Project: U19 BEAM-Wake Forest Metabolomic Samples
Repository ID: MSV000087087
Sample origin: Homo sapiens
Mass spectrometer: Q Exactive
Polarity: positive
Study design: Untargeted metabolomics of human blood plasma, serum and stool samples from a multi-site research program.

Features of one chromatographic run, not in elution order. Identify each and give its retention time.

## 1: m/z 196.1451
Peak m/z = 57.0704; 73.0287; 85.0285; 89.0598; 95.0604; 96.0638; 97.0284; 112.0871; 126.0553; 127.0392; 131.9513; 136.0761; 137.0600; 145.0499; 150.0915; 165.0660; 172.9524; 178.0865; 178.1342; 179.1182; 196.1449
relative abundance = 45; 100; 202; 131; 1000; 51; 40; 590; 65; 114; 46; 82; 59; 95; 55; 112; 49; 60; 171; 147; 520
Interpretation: C10H18N3O+; most likely C10H17N3O as [M+H]+. No structure assigned. Likely class: Fatty Acyls. Elutes at 0.68 min.
Peak formulas, by exact mass: m/z 57.0704 C4H9+ (C6H9N3O lost) | m/z 95.0604 C5H7N2+ (C5H11NO lost) | m/z 112.0871 C5H10N3+ (C5H8O lost) | m/z 136.0761 C8H10NO+ (C2H8N2 lost) | m/z 150.0915 C9H12NO+ (CH6N2 lost) | m/z 178.1342 C10H16N3+ (H2O lost) | m/z 179.1182 C10H15N2O+ (NH3 lost) | m/z 196.1449 C10H18N3O+ precursor

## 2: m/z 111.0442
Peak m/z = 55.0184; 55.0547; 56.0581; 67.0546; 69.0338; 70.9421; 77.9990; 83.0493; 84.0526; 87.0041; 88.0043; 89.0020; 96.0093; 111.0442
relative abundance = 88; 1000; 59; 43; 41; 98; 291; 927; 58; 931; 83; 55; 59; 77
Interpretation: The ion is C6H7O2+. Possibly formed in the source. Elutes at 0.85 min.
Peak formulas, by exact mass: m/z 55.0184 C3H3O+ (C3H4O lost) | m/z 55.0547 C4H7+ (C2O2 lost) | m/z 67.0546 C5H7+ (CO2 lost) | m/z 69.0338 C4H5O+ (C2H2O lost) | m/z 83.0493 C5H7O+ (CO lost) | m/z 111.0442 C6H7O2+ precursor

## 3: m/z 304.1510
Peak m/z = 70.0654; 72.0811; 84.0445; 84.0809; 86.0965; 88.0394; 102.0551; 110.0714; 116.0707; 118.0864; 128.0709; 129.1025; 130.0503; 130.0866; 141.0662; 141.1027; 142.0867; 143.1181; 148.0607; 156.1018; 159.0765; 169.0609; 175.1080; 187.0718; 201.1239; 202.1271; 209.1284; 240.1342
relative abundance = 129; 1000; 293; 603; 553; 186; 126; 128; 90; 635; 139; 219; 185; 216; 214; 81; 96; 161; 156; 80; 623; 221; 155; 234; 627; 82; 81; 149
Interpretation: C12H22N3O6+; most likely C12H21N3O6 as [M+H]+. No structure assigned. Elutes at 0.48 min.
Peak formulas, by exact mass: m/z 70.0654 C4H8N+ | m/z 72.0811 C4H10N+ | m/z 84.0445 C4H6NO+ | m/z 84.0809 C5H10N+ | m/z 86.0965 C5H12N+ | m/z 88.0394 C3H6NO2+ | m/z 102.0551 C4H8NO2+ | m/z 110.0714 C5H8N3+ (C7H14O6 lost) | m/z 116.0707 C5H10NO2+ (C7H12N2O4 lost) | m/z 118.0864 C5H12NO2+ (C7H10N2O4 lost) | m/z 128.0709 C6H10NO2+ (C6H12N2O4 lost) | m/z 129.1025 C6H13N2O+ (C6H9NO5 lost) | m/z 130.0503 C5H8NO3+ (C7H14N2O3 lost) | m/z 130.0866 C6H12NO2+ (C6H10N2O4 lost) | m/z 141.0662 C6H9N2O2+ (C6H13NO4 lost) | m/z 141.1027 C7H13N2O+ (C5H9NO5 lost) | m/z 142.0867 C7H12NO2+ (C5H10N2O4 lost) | m/z 143.1181 C7H15N2O+ (C5H7NO5 lost) | m/z 148.0607 C5H10NO4+ (C7H12N2O2 lost) | m/z 156.1018 C8H14NO2+ (C4H8N2O4 lost) | m/z 159.0765 C6H11N2O3+ (C6H11NO3 lost) | m/z 169.0609 C7H9N2O3+ (C5H13NO3 lost) | m/z 175.1080 C7H15N2O3+ (C5H7NO3 lost) | m/z 187.0718 C7H11N2O4+ (C5H11NO2 lost) | m/z 201.1239 C9H17N2O3+ (C3H5NO3 lost) | m/z 209.1284 C11H17N2O2+ (CH5NO4 lost) | m/z 240.1342 C11H18N3O3+ (CH2O2 + H2O lost)

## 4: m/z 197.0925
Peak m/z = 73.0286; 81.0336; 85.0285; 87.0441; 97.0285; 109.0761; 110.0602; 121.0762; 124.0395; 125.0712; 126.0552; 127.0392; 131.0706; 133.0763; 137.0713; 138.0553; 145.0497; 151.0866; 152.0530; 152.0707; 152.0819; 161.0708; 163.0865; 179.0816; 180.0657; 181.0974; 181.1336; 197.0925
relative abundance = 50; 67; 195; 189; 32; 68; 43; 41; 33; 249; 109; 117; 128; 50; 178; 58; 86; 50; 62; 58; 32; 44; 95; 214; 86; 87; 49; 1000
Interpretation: Ion C9H13N2O3+; neutral C9H12N2O3, RDBE 5; structure open. Elutes at 0.44 min.
Peak formulas, by exact mass: m/z 73.0286 C3H5O2+ (C6H8N2O lost) | m/z 81.0336 C5H5O+ (C4H8N2O2 lost) | m/z 85.0285 C4H5O2+ (C5H8N2O lost) | m/z 87.0441 C4H7O2+ (C5H6N2O lost) | m/z 97.0285 C5H5O2+ (C4H8N2O lost) | m/z 109.0761 C6H9N2+ (C3H4O3 lost) | m/z 110.0602 C6H8NO+ (C3H5NO2 lost) | m/z 121.0762 C7H9N2+ (C2H4O3 lost) | m/z 124.0395 C6H6NO2+ (C3H7NO lost) | m/z 125.0712 C6H9N2O+ (C3H4O2 lost) | m/z 126.0552 C6H8NO2+ (C3H5NO lost) | m/z 127.0392 C6H7O3+ (C3H6N2 lost) | m/z 131.0706 C6H11O3+ (C3H2N2 lost) | m/z 133.0763 C8H9N2+ (CH2O2 + H2O lost) | m/z 137.0713 C7H9N2O+ (C2H4O2 lost) | m/z 138.0553 C7H8NO2+ (C2H5NO lost) | m/z 151.0866 C8H11N2O+ (CH2O2 lost) | m/z 152.0707 C8H10NO2+ (CH3NO lost) | m/z 161.0708 C9H9N2O+ (2 H2O lost) | m/z 179.0816 C9H11N2O2+ (H2O lost) | m/z 180.0657 C9H10NO3+ (NH3 lost) | m/z 197.0925 C9H13N2O3+ precursor

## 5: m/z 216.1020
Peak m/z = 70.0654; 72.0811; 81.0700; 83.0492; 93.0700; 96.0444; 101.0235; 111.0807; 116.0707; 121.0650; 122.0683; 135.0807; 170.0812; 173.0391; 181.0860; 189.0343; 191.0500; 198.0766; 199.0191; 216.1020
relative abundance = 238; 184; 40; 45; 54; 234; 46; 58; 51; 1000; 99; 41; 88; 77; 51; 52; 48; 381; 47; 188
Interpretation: The ion is C13H14NO2+. Elutes at 0.87 min.
Peak formulas, by exact mass: m/z 70.0654 C4H8N+ (C9H6O2 lost) | m/z 81.0700 C6H9+ (C7H5NO2 lost) | m/z 83.0492 C5H7O+ (C8H7NO lost) | m/z 93.0700 C7H9+ (C6H5NO2 lost) | m/z 96.0444 C5H6NO+ (C8H8O lost) | m/z 111.0807 C7H11O+ (C6H3NO lost) | m/z 116.0707 C5H10NO2+ (C8H4 lost) | m/z 121.0650 C8H9O+ (C5H5NO lost) | m/z 135.0807 C9H11O+ (C4H3NO lost) | m/z 216.1020 C13H14NO2+ precursor

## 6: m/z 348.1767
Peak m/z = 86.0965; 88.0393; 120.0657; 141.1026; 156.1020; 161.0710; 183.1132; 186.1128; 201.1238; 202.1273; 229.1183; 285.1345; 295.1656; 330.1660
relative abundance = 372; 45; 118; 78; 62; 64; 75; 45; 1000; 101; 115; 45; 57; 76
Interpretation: C14H26N3O7+; most likely C14H25N3O7 as [M+H]+. No structure assigned. Elutes at 0.61 min.
Peak formulas, by exact mass: m/z 86.0965 C5H12N+ | m/z 88.0393 C3H6NO2+ | m/z 120.0657 C4H10NO3+ | m/z 141.1026 C7H13N2O+ | m/z 156.1020 C8H14NO2+ (C6H12N2O5 lost) | m/z 161.0710 C9H9N2O+ (C5H17NO6 lost) | m/z 183.1132 C9H15N2O2+ (C5H11NO5 lost) | m/z 186.1128 C9H16NO3+ (C5H10N2O4 lost) | m/z 201.1238 C9H17N2O3+ (C5H9NO4 lost) | m/z 229.1183 C10H17N2O4+ (C4H9NO3 lost) | m/z 330.1660 C14H24N3O6+ (H2O lost)

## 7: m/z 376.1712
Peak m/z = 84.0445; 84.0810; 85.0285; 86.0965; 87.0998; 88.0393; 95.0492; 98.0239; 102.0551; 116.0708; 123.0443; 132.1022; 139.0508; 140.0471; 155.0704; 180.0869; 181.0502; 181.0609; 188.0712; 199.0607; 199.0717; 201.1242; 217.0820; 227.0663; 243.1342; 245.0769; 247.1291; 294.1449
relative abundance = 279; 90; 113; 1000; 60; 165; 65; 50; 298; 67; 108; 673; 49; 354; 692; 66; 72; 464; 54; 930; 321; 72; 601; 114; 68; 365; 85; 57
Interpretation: C15H26N3O8+; most likely C15H25N3O8 as [M+H]+. No structure assigned. Likely class: Polypeptides. Elutes at 1.08 min.
Peak formulas, by exact mass: m/z 84.0445 C4H6NO+ | m/z 84.0810 C5H10N+ | m/z 85.0285 C4H5O2+ | m/z 86.0965 C5H12N+ | m/z 88.0393 C3H6NO2+ | m/z 95.0492 C6H7O+ | m/z 98.0239 C4H4NO2+ | m/z 102.0551 C4H8NO2+ | m/z 116.0708 C5H10NO2+ | m/z 123.0443 C7H7O2+ | m/z 132.1022 C6H14NO2+ | m/z 139.0508 C6H7N2O2+ | m/z 140.0471 C7H8O3+• | m/z 155.0704 C8H11O3+ | m/z 180.0869 C6H14NO5+ (C9H12N2O3 lost) | m/z 181.0502 C9H9O4+ (C6H17N3O4 lost) | m/z 181.0609 C8H9N2O3+ (C7H17NO5 lost) | m/z 188.0712 C11H10NO2+ (C4H16N2O6 lost) | m/z 199.0607 C9H11O5+ (C6H15N3O3 lost) | m/z 199.0717 C8H11N2O4+ (C7H15NO4 lost) | m/z 201.1242 C9H17N2O3+ (C6H9NO5 lost) | m/z 217.0820 C8H13N2O5+ (C7H13NO3 lost) | m/z 227.0663 C9H11N2O5+ (C6H15NO3 lost) | m/z 243.1342 C11H19N2O4+ (C4H7NO4 lost) | m/z 245.0769 C9H13N2O6+ (C6H13NO2 lost) | m/z 247.1291 C10H19N2O5+ (C5H7NO3 lost) | m/z 294.1449 C14H20N3O4+ (CH6O4 lost)

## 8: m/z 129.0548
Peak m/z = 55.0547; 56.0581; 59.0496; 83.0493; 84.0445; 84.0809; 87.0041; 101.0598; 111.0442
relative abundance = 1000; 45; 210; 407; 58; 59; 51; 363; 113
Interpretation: The ion is C6H9O3+. Likely class: Lactones. Possibly formed in the source. Elutes at 0.91 min.
Peak formulas, by exact mass: m/z 55.0547 C4H7+ (C2H2O3 lost) | m/z 59.0496 C3H7O+ (C3H2O2 lost) | m/z 83.0493 C5H7O+ (CH2O2 lost) | m/z 101.0598 C5H9O2+ (CO lost) | m/z 111.0442 C6H7O2+ (H2O lost)

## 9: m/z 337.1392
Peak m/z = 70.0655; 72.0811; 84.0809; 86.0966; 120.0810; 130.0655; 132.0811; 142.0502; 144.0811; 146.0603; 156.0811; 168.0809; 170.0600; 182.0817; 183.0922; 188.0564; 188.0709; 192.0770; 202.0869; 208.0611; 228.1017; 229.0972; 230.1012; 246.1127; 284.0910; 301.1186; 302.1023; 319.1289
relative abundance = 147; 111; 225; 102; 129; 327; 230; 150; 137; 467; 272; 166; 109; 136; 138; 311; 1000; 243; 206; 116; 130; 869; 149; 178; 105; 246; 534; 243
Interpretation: C16H21N2O6+; most likely C16H20N2O6 as [M+H]+. No structure assigned. Elutes at 1.13 min.
Peak formulas, by exact mass: m/z 70.0655 C4H8N+ | m/z 72.0811 C4H10N+ | m/z 84.0809 C5H10N+ | m/z 86.0966 C5H12N+ | m/z 120.0810 C8H10N+ | m/z 130.0655 C9H8N+ | m/z 132.0811 C9H10N+ | m/z 142.0502 C6H8NO3+ (C10H13NO3 lost) | m/z 144.0811 C10H10N+ (C6H11NO6 lost) | m/z 146.0603 C9H8NO+ (C7H13NO5 lost) | m/z 156.0811 C11H10N+ (C5H11NO6 lost) | m/z 168.0809 C12H10N+ (C4H11NO6 lost) | m/z 170.0600 C11H8NO+ (C5H13NO5 lost) | m/z 182.0817 C9H12NO3+ (C7H9NO3 lost) | m/z 183.0922 C12H11N2+ (C4H10O6 lost) | m/z 188.0564 C7H10NO5+ (C9H11NO lost) | m/z 188.0709 C11H10NO2+ (C5H11NO4 lost) | m/z 202.0869 C12H12NO2+ (C4H9NO4 lost) | m/z 208.0611 C10H10NO4+ (C6H11NO2 lost) | m/z 228.1017 C14H14NO2+ (C2H7NO4 lost) | m/z 229.0972 C13H13N2O2+ (C3H8O4 lost) | m/z 246.1127 C14H16NO3+ (C2H5NO3 lost) | m/z 301.1186 C16H17N2O4+ (2 H2O lost) | m/z 302.1023 C16H16NO5+ (H2O + NH3 lost) | m/z 319.1289 C16H19N2O5+ (H2O lost)

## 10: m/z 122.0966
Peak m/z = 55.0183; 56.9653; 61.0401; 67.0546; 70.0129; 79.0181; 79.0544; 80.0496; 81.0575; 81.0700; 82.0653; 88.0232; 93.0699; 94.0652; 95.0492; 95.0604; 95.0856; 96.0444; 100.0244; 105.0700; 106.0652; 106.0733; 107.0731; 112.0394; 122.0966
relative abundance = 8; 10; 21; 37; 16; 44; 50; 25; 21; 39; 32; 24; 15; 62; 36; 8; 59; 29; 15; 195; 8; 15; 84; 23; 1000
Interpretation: The ion is C8H12N+. Elutes at 0.74 min.
Peak formulas, by exact mass: m/z 67.0546 C5H7+ (C3H5N lost) | m/z 79.0544 C6H7+ (C2H5N lost) | m/z 80.0496 C5H6N+ (C3H6 lost) | m/z 81.0700 C6H9+ (C2H3N lost) | m/z 82.0653 C5H8N+ (C3H4 lost) | m/z 93.0699 C7H9+ (CH3N lost) | m/z 94.0652 C6H8N+ (C2H4 lost) | m/z 95.0856 C7H11+ (HCN lost) | m/z 105.0700 C8H9+ (NH3 lost) | m/z 106.0652 C7H8N+ (CH4 lost) | m/z 107.0731 C7H9N+• | m/z 122.0966 C8H12N+ precursor

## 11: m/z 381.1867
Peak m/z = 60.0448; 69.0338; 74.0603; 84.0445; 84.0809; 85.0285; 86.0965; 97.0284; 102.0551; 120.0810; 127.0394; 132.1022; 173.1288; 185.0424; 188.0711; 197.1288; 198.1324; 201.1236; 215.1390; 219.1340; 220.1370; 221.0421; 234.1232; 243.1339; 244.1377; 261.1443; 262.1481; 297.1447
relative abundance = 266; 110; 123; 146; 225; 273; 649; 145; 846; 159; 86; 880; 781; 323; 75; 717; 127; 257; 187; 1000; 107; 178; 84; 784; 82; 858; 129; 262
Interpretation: C15H29N2O9+; most likely C15H28N2O9 as [M+H]+. No structure assigned. Likely class: Carboxylic acids and derivatives. Elutes at 0.99 min.
Peak formulas, by exact mass: m/z 60.0448 C2H6NO+ | m/z 69.0338 C4H5O+ | m/z 74.0603 C3H8NO+ | m/z 84.0445 C4H6NO+ | m/z 84.0809 C5H10N+ | m/z 85.0285 C4H5O2+ | m/z 86.0965 C5H12N+ | m/z 97.0284 C5H5O2+ | m/z 102.0551 C4H8NO2+ | m/z 120.0810 C8H10N+ | m/z 127.0394 C6H7O3+ | m/z 132.1022 C6H14NO2+ | m/z 173.1288 C8H17N2O2+ | m/z 188.0711 C11H10NO2+ (C4H19NO7 lost) | m/z 197.1288 C10H17N2O2+ (C5H12O7 lost) | m/z 201.1236 C9H17N2O3+ (C6H12O6 lost) | m/z 215.1390 C10H19N2O3+ (C5H10O6 lost) | m/z 219.1340 C9H19N2O4+ (C6H10O5 lost) | m/z 243.1339 C11H19N2O4+ (C4H10O5 lost) | m/z 261.1443 C11H21N2O5+ (C4H8O4 lost) | m/z 297.1447 C14H21N2O5+ (CH8O4 lost)

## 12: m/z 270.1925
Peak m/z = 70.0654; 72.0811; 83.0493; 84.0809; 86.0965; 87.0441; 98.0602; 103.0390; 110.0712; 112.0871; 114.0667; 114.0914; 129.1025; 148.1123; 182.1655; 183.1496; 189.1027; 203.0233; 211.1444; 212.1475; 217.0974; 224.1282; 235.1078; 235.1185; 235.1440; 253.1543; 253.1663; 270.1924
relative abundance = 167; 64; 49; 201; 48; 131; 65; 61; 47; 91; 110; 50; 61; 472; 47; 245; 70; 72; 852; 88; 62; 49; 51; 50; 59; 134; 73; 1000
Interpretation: Tentative composition C12H24N5O2+. Elutes at 0.85 min.
Peak formulas, by exact mass: m/z 70.0654 C4H8N+ | m/z 72.0811 C4H10N+ (C8H14N4O2 lost) | m/z 83.0493 C5H7O+ (C7H17N5O lost) | m/z 84.0809 C5H10N+ (C7H14N4O2 lost) | m/z 86.0965 C5H12N+ (C7H12N4O2 lost) | m/z 87.0441 C4H7O2+ (C8H17N5 lost) | m/z 98.0602 C5H8NO+ (C7H16N4O lost) | m/z 110.0712 C5H8N3+ (C7H16N2O2 lost) | m/z 112.0871 C5H10N3+ (C7H14N2O2 lost) | m/z 114.0667 C4H8N3O+ (C8H16N2O lost) | m/z 114.0914 C6H12NO+ (C6H12N4O lost) | m/z 129.1025 C6H13N2O+ (C6H11N3O lost) | m/z 148.1123 C10H14N+ (C2H10N4O2 lost) | m/z 182.1655 C10H20N3+ (C2H4N2O2 lost) | m/z 183.1496 C10H19N2O+ (C2H5N3O lost) | m/z 211.1444 C11H19N2O2+ (CH5N3 lost) | m/z 253.1663 C12H21N4O2+ (NH3 lost) | m/z 270.1924 C12H24N5O2+ precursor
Candidates for C12H23N5O2 [M+H]+, with the chance of each: cyclo(L-Leu-Arg), CC(C)CC1NC(=O)C(CCCNC(=N)N)NC1=O (0.32) | not listed (0.68)

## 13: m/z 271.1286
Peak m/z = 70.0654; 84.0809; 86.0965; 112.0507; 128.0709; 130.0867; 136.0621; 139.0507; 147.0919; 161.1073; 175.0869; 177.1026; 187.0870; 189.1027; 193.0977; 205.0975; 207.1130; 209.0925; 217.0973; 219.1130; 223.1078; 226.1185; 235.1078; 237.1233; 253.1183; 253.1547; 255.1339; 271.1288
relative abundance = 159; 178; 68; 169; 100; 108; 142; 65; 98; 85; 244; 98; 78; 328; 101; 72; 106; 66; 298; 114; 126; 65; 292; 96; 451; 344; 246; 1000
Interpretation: C12H19N2O5+; most likely C12H18N2O5 as [M+H]+. No structure assigned. Elutes at 0.42 min.
Peak formulas, by exact mass: m/z 70.0654 C4H8N+ | m/z 84.0809 C5H10N+ (C7H9NO5 lost) | m/z 86.0965 C5H12N+ (C7H7NO5 lost) | m/z 128.0709 C6H10NO2+ (C6H9NO3 lost) | m/z 130.0867 C6H12NO2+ (C6H7NO3 lost) | m/z 139.0507 C6H7N2O2+ (C6H12O3 lost) | m/z 147.0919 C9H11N2+ (C3H8O5 lost) | m/z 161.1073 C10H13N2+ (C2H6O5 lost) | m/z 175.0869 C10H11N2O+ (C2H8O4 lost) | m/z 177.1026 C10H13N2O+ (C2H6O4 lost) | m/z 187.0870 C11H11N2O+ (CH8O4 lost) | m/z 189.1027 C11H13N2O+ (CH6O4 lost) | m/z 193.0977 C10H13N2O2+ (C2H6O3 lost) | m/z 205.0975 C11H13N2O2+ (CH6O3 lost) | m/z 207.1130 C11H15N2O2+ (CH2O2 + H2O lost) | m/z 209.0925 C10H13N2O3+ (C2H6O2 lost) | m/z 217.0973 C12H13N2O2+ (3 H2O lost) | m/z 223.1078 C11H15N2O3+ (CH4O2 lost) | m/z 235.1078 C12H15N2O3+ (2 H2O lost) | m/z 253.1183 C12H17N2O4+ (H2O lost) | m/z 271.1288 C12H19N2O5+ precursor
Candidates for C12H18N2O5 [M+H]+, with the chance of each: OCC(O)C=Cc1cnc(CC(O)C(O)CO)cn1 (0.11) | not listed (0.89)

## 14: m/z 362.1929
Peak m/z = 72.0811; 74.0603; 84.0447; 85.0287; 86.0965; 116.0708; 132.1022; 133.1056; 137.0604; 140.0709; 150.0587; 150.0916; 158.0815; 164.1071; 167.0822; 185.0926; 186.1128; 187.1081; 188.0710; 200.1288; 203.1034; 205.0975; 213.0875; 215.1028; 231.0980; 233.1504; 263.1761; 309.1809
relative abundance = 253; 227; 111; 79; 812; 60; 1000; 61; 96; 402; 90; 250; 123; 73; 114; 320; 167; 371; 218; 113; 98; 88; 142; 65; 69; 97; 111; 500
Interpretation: C15H28N3O7+; most likely C15H27N3O7 as [M+H]+. No structure assigned. Elutes at 1.20 min.
Peak formulas, by exact mass: m/z 72.0811 C4H10N+ | m/z 74.0603 C3H8NO+ | m/z 84.0447 C4H6NO+ | m/z 85.0287 C4H5O2+ | m/z 86.0965 C5H12N+ | m/z 116.0708 C5H10NO2+ | m/z 132.1022 C6H14NO2+ | m/z 137.0604 C8H9O2+ | m/z 140.0709 C7H10NO2+ | m/z 150.0916 C9H12NO+ | m/z 158.0815 C7H12NO3+ | m/z 164.1071 C10H14NO+ (C5H14N2O6 lost) | m/z 167.0822 C8H11N2O2+ (C7H17NO5 lost) | m/z 185.0926 C8H13N2O3+ (C7H15NO4 lost) | m/z 186.1128 C9H16NO3+ (C6H12N2O4 lost) | m/z 187.1081 C8H15N2O3+ (C7H13NO4 lost) | m/z 188.0710 C11H10NO2+ (C4H18N2O5 lost) | m/z 200.1288 C10H18NO3+ (C5H10N2O4 lost) | m/z 203.1034 C8H15N2O4+ (C7H13NO3 lost) | m/z 213.0875 C9H13N2O4+ (C6H15NO3 lost) | m/z 215.1028 C9H15N2O4+ (C6H13NO3 lost) | m/z 231.0980 C9H15N2O5+ (C6H13NO2 lost) | m/z 233.1504 C10H21N2O4+ (C5H7NO3 lost)

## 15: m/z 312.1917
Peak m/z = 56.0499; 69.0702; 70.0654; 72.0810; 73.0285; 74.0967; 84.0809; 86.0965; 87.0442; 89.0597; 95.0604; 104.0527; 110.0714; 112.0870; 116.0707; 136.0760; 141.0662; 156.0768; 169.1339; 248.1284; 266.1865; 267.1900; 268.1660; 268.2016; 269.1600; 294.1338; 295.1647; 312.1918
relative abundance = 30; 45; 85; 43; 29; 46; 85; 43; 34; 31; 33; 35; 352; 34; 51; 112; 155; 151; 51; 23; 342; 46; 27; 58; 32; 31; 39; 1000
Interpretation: C15H26N3O4+; most likely C15H25N3O4 as [M+H]+. No structure assigned. Likely class: Carboxylic acids and derivatives. Elutes at 1.06 min.
Peak formulas, by exact mass: m/z 56.0499 C3H6N+ | m/z 69.0702 C5H9+ | m/z 70.0654 C4H8N+ | m/z 72.0810 C4H10N+ | m/z 73.0285 C3H5O2+ | m/z 74.0967 C4H12N+ | m/z 84.0809 C5H10N+ | m/z 86.0965 C5H12N+ | m/z 87.0442 C4H7O2+ | m/z 95.0604 C5H7N2+ | m/z 110.0714 C5H8N3+ | m/z 112.0870 C5H10N3+ | m/z 116.0707 C5H10NO2+ (C10H16N2O2 lost) | m/z 136.0760 C8H10NO+ (C7H16N2O3 lost) | m/z 141.0662 C6H9N2O2+ (C9H17NO2 lost) | m/z 156.0768 C6H10N3O2+ (C9H16O2 lost) | m/z 169.1339 C9H17N2O+ (C6H9NO3 lost) | m/z 248.1284 C14H18NO3+ (CH8N2O lost) | m/z 266.1865 C14H24N3O2+ (CH2O2 lost) | m/z 268.1660 C13H22N3O3+ (C2H4O lost) | m/z 268.2016 C14H26N3O2+ (CO2 lost) | m/z 295.1647 C15H23N2O4+ (NH3 lost) | m/z 312.1918 C15H26N3O4+ precursor
Candidates for C15H25N3O4 [M+H]+, with the chance of each: CCCCCCCC(O)C(=O)NC(Cc1cnc[nH]1)C(=O)O (in silico) (0.06) | O=C(CCCCCCCCO)NC(Cc1cnc[nH]1)C(=O)O (in silico) (0.04) | CCCCCC(O)CCC(=O)NC(Cc1cnc[nH]1)C(=O)O (in silico) (0.03) | not listed (0.87)

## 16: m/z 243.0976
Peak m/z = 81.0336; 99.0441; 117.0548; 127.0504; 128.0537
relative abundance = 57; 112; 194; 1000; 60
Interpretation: Neutral formula C10H14N2O5 ([M+H]+); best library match Thymidine, SMILES Cc1cn(C2CC(O)C(CO)O2)c(=O)[nH]c1=O. Regioisomers cannot be ruled out by MS2. (Nucleosides, nucleotides, and analogues / Pyrimidine nucleosides). Elutes at 0.49 min.
Peak formulas, by exact mass: m/z 81.0336 C5H5O+ (C5H10N2O4 lost) | m/z 99.0441 C5H7O2+ (C5H8N2O3 lost) | m/z 117.0548 C5H9O3+ (*C1CC(O)C(CO)O1) | m/z 127.0504 C5H7N2O2+ (*n1cc(C)c(=O)[nH]c1=O)

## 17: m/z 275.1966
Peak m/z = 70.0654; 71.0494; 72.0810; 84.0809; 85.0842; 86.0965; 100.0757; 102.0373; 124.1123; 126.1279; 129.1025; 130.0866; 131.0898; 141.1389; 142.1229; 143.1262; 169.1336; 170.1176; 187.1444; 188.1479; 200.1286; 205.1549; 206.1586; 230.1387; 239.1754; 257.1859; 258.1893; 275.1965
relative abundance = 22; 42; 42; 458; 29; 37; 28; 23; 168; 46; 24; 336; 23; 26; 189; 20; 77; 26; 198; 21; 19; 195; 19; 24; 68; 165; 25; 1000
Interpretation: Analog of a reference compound (CC(=O)NC(CCCCNC(C)CO)C(=O)O); mass difference +28.0313, +C2H4. Ion C13H27N2O4+, neutral C13H26N2O4. The formula is firmer than the structure. Elutes at 0.49 min.
Peak formulas, by exact mass: m/z 84.0809 C5H10N+ (C8H17NO4 lost) | m/z 86.0965 C5H12N+ (C8H15NO4 lost) | m/z 124.1123 C8H14N+ (C5H13NO4 lost) | m/z 126.1279 C8H16N+ (C5H11NO4 lost) | m/z 129.1025 C6H13N2O+ (C7H14O3 lost) | m/z 130.0866 C6H12NO2+ (C7H15NO2 lost) | m/z 141.1389 C8H17N2+ (C5H10O4 lost) | m/z 142.1229 C8H16NO+ (C5H11NO3 lost) | m/z 169.1336 C9H17N2O+ (C4H10O3 lost) | m/z 170.1176 C9H16NO2+ (C4H11NO2 lost) | m/z 187.1444 C9H19N2O2+ (C4H8O2 lost) | m/z 200.1286 C10H18NO3+ (C3H9NO lost) | m/z 205.1549 C9H21N2O3+ (C4H6O lost) | m/z 239.1754 C13H23N2O2+ (2 H2O lost) | m/z 257.1859 C13H25N2O3+ (H2O lost) | m/z 275.1965 C13H27N2O4+ precursor
